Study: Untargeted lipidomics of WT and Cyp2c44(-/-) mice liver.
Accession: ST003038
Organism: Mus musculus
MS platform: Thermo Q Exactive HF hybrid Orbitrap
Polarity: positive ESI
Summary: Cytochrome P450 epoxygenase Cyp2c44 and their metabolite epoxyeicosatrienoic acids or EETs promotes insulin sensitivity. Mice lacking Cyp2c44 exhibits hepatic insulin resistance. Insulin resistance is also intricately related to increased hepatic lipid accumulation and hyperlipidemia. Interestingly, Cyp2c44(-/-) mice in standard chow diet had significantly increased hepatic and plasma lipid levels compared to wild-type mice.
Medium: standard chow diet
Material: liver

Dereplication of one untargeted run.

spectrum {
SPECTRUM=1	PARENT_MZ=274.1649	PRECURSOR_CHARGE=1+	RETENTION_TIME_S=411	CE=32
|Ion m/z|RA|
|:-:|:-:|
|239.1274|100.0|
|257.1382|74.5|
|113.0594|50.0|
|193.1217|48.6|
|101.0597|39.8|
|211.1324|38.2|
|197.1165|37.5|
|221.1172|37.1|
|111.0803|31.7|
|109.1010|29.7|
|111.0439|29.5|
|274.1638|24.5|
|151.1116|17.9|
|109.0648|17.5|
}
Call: The ion is C13H24NO5+. Confidence 1.00.
Annotated peaks: 101.0597 C5H9O2+; 109.0648 C7H9O+; 109.1010 C8H13+; 111.0439 C6H7O2+; 111.0803 C7H11O+; 113.0594 C6H9O2+; 151.1116 C10H15O+; 193.1217 C12H17O2+; 197.1165 C11H17O3+; 211.1324 C12H19O3+; 221.1172 C13H17O3+; 239.1274 C13H19O4+; 257.1382 C13H21O5+; 274.1638 precursor

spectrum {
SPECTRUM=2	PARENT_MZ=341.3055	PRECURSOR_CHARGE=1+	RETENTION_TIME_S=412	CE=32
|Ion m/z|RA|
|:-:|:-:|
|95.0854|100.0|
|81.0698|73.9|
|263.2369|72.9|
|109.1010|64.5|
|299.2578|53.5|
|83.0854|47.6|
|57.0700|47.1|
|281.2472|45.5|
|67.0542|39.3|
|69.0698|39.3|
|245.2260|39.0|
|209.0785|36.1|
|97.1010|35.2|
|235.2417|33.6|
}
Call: No confident match or formula.

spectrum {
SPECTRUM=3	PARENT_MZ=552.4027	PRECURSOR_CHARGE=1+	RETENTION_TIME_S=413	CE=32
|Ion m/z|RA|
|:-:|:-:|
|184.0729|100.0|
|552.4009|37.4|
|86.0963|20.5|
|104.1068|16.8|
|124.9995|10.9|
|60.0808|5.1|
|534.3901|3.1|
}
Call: LPC 20:0, C28H58NO7P, [M+H]+; lysophosphatidylcholine by its class-specific fragments.
Annotated peaks: 60.0808 C3H10N+; 86.0963 C5H12N+; 104.1068 C5H14NO+; 124.9995 C2H6O4P+; 184.0729 C5H15NO4P+; 552.4009 precursor

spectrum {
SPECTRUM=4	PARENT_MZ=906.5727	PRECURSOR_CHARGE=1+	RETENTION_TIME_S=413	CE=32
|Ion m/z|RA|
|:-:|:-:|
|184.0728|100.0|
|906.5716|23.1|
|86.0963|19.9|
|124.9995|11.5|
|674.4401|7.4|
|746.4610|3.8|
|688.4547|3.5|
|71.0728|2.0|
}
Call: No annotation.

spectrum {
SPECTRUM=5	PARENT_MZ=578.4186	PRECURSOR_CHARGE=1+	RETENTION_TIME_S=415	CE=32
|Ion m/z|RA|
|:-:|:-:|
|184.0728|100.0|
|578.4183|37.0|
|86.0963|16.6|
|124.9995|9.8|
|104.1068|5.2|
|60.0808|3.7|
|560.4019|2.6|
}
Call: [M+H]+ of LPC 22:1, C30H60NO7P (rule-based lipid annotation).
Annotated peaks: 86.0963 C5H12N+; 104.1068 C5H14NO+; 124.9995 C2H6O4P+; 184.0728 C5H15NO4P+; 578.4183 precursor

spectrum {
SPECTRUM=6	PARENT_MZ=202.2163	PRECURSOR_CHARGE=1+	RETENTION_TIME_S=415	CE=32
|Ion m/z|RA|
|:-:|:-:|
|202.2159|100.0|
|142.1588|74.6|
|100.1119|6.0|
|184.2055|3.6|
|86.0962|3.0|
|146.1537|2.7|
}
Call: C12H28NO+; most likely C12H27NO as [M+H]+. No structure assigned. Confidence 0.97.
Annotated peaks: 86.0962 C5H12N+; 100.1119 C6H14N+; 142.1588 C9H20N+; 184.2055 C12H26N+; 202.2159 precursor
Ranked candidates for C12H27NO [M+H]+: 4-(dibutylamino)butan-2-ol, CCCCN(CCCC)CCC(C)O (in silico), p=0.16; not listed, p=0.84

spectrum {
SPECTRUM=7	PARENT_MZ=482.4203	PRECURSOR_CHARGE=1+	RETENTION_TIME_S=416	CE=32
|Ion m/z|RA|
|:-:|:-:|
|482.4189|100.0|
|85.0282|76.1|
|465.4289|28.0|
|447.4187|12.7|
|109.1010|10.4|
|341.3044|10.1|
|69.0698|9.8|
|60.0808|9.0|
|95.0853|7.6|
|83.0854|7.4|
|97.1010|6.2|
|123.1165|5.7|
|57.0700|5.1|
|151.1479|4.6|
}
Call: The ion is C29H56NO4+. Likely class: Fatty Acyls. Confidence 0.99.
Annotated peaks: 57.0700 C4H9+; 60.0808 C3H10N+; 69.0698 C5H9+; 83.0854 C6H11+; 85.0282 C4H5O2+; 95.0853 C7H11+; 97.1010 C7H13+; 109.1010 C8H13+; 151.1479 C11H19+; 341.3044 C21H41O3+; 482.4189 precursor

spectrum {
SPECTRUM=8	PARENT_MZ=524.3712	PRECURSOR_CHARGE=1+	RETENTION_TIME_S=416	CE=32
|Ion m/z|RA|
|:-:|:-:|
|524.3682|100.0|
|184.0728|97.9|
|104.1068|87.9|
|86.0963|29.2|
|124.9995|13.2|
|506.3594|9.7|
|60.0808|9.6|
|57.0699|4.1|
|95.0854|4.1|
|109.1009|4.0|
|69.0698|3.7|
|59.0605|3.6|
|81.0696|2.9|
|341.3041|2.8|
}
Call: LPC 18:0, C26H54NO7P, [M+H]+; lysophosphatidylcholine by its class-specific fragments.
Annotated peaks: 57.0699 C4H9+; 60.0808 C3H10N+; 86.0963 C5H12N+; 95.0854 C7H11+; 104.1068 C5H14NO+; 109.1009 C8H13+; 124.9995 C2H6O4P+; 184.0728 C5H15NO4P+; 506.3594 C26H53NO6P+; 524.3682 precursor

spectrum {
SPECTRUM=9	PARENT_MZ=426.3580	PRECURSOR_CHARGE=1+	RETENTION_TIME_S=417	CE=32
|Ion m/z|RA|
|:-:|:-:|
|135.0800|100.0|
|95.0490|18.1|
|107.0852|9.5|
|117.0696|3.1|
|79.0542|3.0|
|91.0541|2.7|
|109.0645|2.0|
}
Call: C25H48NO4+; most likely C25H44O4 as [M+NH4]+. No structure assigned. Confidence 0.94.
Annotated peaks: 95.0490 C6H7O+; 107.0852 C8H11+; 135.0800 C9H11O+

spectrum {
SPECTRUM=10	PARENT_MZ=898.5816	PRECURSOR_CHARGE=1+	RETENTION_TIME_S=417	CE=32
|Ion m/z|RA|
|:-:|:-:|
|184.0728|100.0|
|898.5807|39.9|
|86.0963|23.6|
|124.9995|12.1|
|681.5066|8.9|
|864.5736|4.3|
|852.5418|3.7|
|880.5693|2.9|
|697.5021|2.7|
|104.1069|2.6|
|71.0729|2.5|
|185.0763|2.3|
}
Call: Unknown.

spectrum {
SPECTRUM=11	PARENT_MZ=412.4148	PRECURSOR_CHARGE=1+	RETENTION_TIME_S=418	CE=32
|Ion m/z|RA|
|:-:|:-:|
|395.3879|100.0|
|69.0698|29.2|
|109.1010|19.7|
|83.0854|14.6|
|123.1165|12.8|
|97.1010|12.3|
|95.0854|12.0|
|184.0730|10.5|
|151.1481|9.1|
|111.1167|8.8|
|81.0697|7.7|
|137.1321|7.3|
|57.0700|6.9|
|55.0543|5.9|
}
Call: C26H54NO2+; most likely C26H50O2 as [M+NH4]+. No structure assigned. Confidence 0.95.
Annotated peaks: 55.0543 C4H7+; 57.0700 C4H9+; 69.0698 C5H9+; 81.0697 C6H9+; 83.0854 C6H11+; 95.0854 C7H11+; 97.1010 C7H13+; 109.1010 C8H13+; 111.1167 C8H15+; 137.1321 C10H17+; 151.1481 C11H19+; 395.3879 C26H51O2+

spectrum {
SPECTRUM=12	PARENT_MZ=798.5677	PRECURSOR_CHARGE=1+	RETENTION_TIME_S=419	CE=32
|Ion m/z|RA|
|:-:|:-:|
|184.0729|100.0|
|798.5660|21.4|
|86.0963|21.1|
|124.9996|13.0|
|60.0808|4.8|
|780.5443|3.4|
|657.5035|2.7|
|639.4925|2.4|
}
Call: Lipid PC 36:4;O (C44H80NO9P, [M+H]+); chains and positions are not fixed. Confidence 0.95.
Annotated peaks: 60.0808 C3H10N+; 86.0963 C5H12N+; 124.9996 C2H6O4P+; 184.0729 C5H15NO4P+; 798.5660 precursor
